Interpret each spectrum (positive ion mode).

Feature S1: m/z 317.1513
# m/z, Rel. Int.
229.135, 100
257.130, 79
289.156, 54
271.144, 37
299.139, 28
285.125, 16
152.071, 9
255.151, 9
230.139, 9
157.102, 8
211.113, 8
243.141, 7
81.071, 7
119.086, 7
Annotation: The ion is C17H21N2O4+. Eluted at 6.2 min.
Peak assignments: 289.156 C16H21N2O3+; 285.125 C16H17N2O3+; 257.130 C15H17N2O2+; 255.151 C16H19N2O+; 229.135 C14H17N2O+; 211.113 C15H15O+; 157.102 C12H13+; 152.071 C8H10NO2+; 119.086 C9H11+; 81.071 C6H9+

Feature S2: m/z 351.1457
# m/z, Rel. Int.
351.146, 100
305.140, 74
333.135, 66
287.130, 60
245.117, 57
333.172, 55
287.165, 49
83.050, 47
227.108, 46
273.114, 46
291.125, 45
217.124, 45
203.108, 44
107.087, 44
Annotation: Ion C18H23O7+, likely [M+H]+ of C18H22O7; structure open. Eluted at 6.3 min.
Peak assignments: 351.146 precursor; 333.135 C18H21O6+; 305.140 C17H21O5+; 291.125 C16H19O5+; 287.130 C17H19O4+; 273.114 C16H17O4+; 227.108 C15H15O2+; 217.124 C14H17O2+; 203.108 C13H15O2+; 107.087 C8H11+; 83.050 C5H7O+

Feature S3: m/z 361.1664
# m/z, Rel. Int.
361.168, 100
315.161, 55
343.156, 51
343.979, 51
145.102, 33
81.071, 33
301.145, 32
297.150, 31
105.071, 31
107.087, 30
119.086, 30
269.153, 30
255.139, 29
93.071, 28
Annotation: The ion is C20H25O6+. Eluted at 6.3 min.
Peak assignments: 361.168 precursor; 343.156 C20H23O5+; 315.161 C19H23O4+; 301.145 C18H21O4+; 297.150 C19H21O3+; 255.139 C17H19O2+; 145.102 C11H13+; 119.086 C9H11+; 107.087 C8H11+; 105.071 C8H9+; 93.071 C7H9+; 81.071 C6H9+

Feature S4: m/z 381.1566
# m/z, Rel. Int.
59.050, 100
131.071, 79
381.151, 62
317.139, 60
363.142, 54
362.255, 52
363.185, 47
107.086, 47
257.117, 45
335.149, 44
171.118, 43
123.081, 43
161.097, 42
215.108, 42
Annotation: Ion C19H25O8+, likely [M+H]+ of C19H24O8; structure open. Eluted at 6.4 min.
Peak assignments: 317.139 C18H21O5+; 215.108 C14H15O2+; 171.118 C13H15+; 161.097 C11H13O+; 131.071 C6H11O3+; 107.086 C8H11+; 59.050 C3H7O+

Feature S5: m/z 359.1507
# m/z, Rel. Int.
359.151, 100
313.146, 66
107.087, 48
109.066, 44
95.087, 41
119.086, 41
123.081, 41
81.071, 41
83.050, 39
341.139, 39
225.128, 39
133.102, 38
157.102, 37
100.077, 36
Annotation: The ion is C20H23O6+. Eluted at 6.4 min.
Peak assignments: 359.151 precursor; 341.139 C20H21O5+; 313.146 C19H21O4+; 225.128 C16H17O+; 157.102 C12H13+; 119.086 C9H11+; 109.066 C7H9O+; 107.087 C8H11+; 95.087 C7H11+; 83.050 C5H7O+; 81.071 C6H9+

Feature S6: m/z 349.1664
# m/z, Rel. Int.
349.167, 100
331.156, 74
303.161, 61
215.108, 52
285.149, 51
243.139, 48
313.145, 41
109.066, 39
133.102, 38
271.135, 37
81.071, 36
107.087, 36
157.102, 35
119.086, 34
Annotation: Ion C19H25O6+, likely [M+H]+ of C19H24O6; structure open. Eluted at 6.3 min.
Peak assignments: 349.167 precursor; 331.156 C19H23O5+; 313.145 C19H21O4+; 303.161 C18H23O4+; 285.149 C18H21O3+; 271.135 C17H19O3+; 243.139 C16H19O2+; 215.108 C14H15O2+; 157.102 C12H13+; 119.086 C9H11+; 109.066 C7H9O+; 107.087 C8H11+; 81.071 C6H9+

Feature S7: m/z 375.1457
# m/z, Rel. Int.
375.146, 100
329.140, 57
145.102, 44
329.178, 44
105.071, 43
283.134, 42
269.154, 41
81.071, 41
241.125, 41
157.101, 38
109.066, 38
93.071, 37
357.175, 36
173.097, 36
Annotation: Ion C20H23O7+, likely [M+H]+ of C20H22O7; structure open. Eluted at 6.2 min.
Peak assignments: 375.146 precursor; 329.140 C19H21O5+; 283.134 C18H19O3+; 269.154 C18H21O2+; 241.125 C16H17O2+; 173.097 C12H13O+; 157.101 C12H13+; 145.102 C11H13+; 109.066 C7H9O+; 105.071 C8H9+; 93.071 C7H9+; 81.071 C6H9+

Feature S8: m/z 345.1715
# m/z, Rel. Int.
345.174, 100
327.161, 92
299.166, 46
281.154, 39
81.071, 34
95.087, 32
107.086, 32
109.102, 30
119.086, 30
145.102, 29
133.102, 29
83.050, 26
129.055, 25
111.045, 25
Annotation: The ion is C20H25O5+. Eluted at 6.2 min.
Peak assignments: 345.174 precursor; 327.161 C20H23O4+; 299.166 C19H23O3+; 281.154 C19H21O2+; 145.102 C11H13+; 129.055 C6H9O3+; 119.086 C9H11+; 111.045 C6H7O2+; 109.102 C8H13+; 107.086 C8H11+; 95.087 C7H11+; 83.050 C5H7O+; 81.071 C6H9+

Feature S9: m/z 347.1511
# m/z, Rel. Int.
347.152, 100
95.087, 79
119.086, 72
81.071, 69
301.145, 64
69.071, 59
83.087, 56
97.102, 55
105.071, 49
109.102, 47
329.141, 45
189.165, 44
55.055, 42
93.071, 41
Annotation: The ion is C19H23O6+. Eluted at 6.2 min.
Peak assignments: 347.152 precursor; 329.141 C19H21O5+; 301.145 C18H21O4+; 119.086 C9H11+; 109.102 C8H13+; 105.071 C8H9+; 97.102 C7H13+; 95.087 C7H11+; 93.071 C7H9+; 83.087 C6H11+; 81.071 C6H9+; 69.071 C5H9+; 55.055 C4H7+

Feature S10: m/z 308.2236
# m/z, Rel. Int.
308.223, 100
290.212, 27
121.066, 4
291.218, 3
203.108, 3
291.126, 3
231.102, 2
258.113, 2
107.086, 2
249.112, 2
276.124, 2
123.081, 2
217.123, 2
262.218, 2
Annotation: The ion is C18H30NO3+. Eluted at 6.4 min.
Peak assignments: 308.223 precursor; 290.212 C18H28NO2+; 262.218 C17H28NO+; 121.066 C8H9O+; 107.086 C8H11+

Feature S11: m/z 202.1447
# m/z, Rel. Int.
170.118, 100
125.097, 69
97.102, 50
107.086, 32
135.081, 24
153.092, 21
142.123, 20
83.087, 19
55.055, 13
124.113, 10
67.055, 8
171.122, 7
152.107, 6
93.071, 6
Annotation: Ion C10H20NO3+, likely [M+H]+ of C10H19NO3; structure open. Eluted at 6.1 min.
Structure candidates for C10H19NO3 [M+H]+, most likely first: methyl 9-amino-9-oxononanoate, COC(=O)CCCCCCCC(N)=O, p=0.42; 10-amino-10-oxodecanoic acid, NC(=O)CCCCCCCCC(=O)O, p=0.03; 8-amino-3,6-dimethyl-8-oxooctanoic acid, CC(CCC(C)CC(=O)O)CC(N)=O, p=0.03; something else, p=0.52
Peak assignments: 170.118 C9H16NO2+; 153.092 C9H13O2+; 152.107 C9H14NO+; 142.123 C8H16NO+; 125.097 C8H13O+; 124.113 C8H14N+; 107.086 C8H11+; 97.102 C7H13+; 93.071 C7H9+; 83.087 C6H11+; 67.055 C5H7+; 55.055 C4H7+

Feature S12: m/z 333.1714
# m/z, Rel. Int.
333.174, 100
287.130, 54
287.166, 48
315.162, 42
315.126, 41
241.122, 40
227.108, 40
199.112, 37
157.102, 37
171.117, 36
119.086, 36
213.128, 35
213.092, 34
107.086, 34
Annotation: Unknown. Eluted at 6.1 min.

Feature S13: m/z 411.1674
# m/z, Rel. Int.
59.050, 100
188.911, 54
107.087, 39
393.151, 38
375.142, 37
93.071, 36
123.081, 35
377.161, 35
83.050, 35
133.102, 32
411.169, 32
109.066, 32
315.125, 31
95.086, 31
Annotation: Ion C20H27O9+, likely [M+H]+ of C20H26O9; structure open. Eluted at 6.3 min.
Peak assignments: 411.169 precursor; 315.125 C18H19O5+; 109.066 C7H9O+; 107.087 C8H11+; 95.086 C7H11+; 93.071 C7H9+; 83.050 C5H7O+; 59.050 C3H7O+

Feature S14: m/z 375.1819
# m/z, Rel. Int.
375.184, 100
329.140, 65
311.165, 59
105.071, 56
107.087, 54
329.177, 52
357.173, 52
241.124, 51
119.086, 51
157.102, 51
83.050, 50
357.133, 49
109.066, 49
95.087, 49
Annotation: The ion is C21H27O6+. Eluted at 6.4 min.
Peak assignments: 375.184 precursor; 357.173 C21H25O5+; 329.177 C20H25O4+; 329.140 C19H21O5+; 311.165 C20H23O3+; 241.124 C16H17O2+; 157.102 C12H13+; 119.086 C9H11+; 109.066 C7H9O+; 107.087 C8H11+; 105.071 C8H9+; 95.087 C7H11+; 83.050 C5H7O+

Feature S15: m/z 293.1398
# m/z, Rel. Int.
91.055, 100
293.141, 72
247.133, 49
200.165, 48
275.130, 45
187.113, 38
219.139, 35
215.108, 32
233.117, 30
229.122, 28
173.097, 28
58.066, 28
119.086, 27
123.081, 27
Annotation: The ion is C16H21O5+. Eluted at 6.3 min.
Peak assignments: 293.141 precursor; 275.130 C16H19O4+; 247.133 C15H19O3+; 219.139 C14H19O2+; 215.108 C14H15O2+; 187.113 C13H15O+; 173.097 C12H13O+; 119.086 C9H11+; 91.055 C7H7+

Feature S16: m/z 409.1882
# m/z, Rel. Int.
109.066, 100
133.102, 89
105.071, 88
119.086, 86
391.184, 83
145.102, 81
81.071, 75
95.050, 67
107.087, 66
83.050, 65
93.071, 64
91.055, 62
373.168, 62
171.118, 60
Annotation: Ion C21H29O8+, likely [M+H]+ of C21H28O8; structure open. Eluted at 6.2 min.
Peak assignments: 373.168 C21H25O6+; 171.118 C13H15+; 145.102 C11H13+; 119.086 C9H11+; 109.066 C7H9O+; 107.087 C8H11+; 105.071 C8H9+; 95.050 C6H7O+; 93.071 C7H9+; 91.055 C7H7+; 83.050 C5H7O+; 81.071 C6H9+

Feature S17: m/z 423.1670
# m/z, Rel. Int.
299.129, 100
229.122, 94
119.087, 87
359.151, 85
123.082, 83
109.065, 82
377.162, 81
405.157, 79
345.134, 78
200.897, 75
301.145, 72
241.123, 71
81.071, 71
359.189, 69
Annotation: The ion is C21H27O9+. Eluted at 6.1 min.
Peak assignments: 405.157 C21H25O8+; 377.162 C20H25O7+; 359.151 C20H23O6+; 345.134 C19H21O6+; 301.145 C18H21O4+; 299.129 C18H19O4+; 241.123 C16H17O2+; 119.087 C9H11+; 109.065 C7H9O+; 81.071 C6H9+

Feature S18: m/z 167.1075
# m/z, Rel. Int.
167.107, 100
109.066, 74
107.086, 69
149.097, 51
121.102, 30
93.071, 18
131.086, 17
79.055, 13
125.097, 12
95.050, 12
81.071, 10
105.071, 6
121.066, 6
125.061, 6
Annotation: The ion is C10H15O2+. Eluted at 6.4 min.
Peak assignments: 167.107 precursor; 149.097 C10H13O+; 131.086 C10H11+; 125.097 C8H13O+; 125.061 C7H9O2+; 121.066 C8H9O+; 109.066 C7H9O+; 107.086 C8H11+; 105.071 C8H9+; 95.050 C6H7O+; 93.071 C7H9+; 81.071 C6H9+; 79.055 C6H7+

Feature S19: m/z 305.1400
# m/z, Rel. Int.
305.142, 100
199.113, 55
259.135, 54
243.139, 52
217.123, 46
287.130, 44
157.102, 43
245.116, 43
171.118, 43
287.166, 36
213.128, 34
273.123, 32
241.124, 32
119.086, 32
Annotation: The ion is C17H21O5+. Eluted at 6.3 min.
Peak assignments: 305.142 precursor; 287.130 C17H19O4+; 259.135 C16H19O3+; 243.139 C16H19O2+; 241.124 C16H17O2+; 217.123 C14H17O2+; 213.128 C15H17O+; 199.113 C14H15O+; 171.118 C13H15+; 157.102 C12H13+; 119.086 C9H11+

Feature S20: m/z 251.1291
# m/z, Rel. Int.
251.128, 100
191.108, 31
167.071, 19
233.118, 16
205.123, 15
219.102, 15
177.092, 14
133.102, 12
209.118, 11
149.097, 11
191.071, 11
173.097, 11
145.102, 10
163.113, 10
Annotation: The ion is C14H19O4+. Eluted at 6.4 min.
Peak assignments: 251.128 precursor; 233.118 C14H17O3+; 219.102 C13H15O3+; 209.118 C12H17O3+; 205.123 C13H17O2+; 191.108 C12H15O2+; 191.071 C11H11O3+; 177.092 C11H13O2+; 173.097 C12H13O+; 167.071 C9H11O3+; 163.113 C11H15O+; 149.097 C10H13O+; 145.102 C11H13+

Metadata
Source given for the study: environmental samples
Run details: extract: PPL solid-phase extraction; method: laboratory 12; material: algae extract 45% in marine DOM
Study: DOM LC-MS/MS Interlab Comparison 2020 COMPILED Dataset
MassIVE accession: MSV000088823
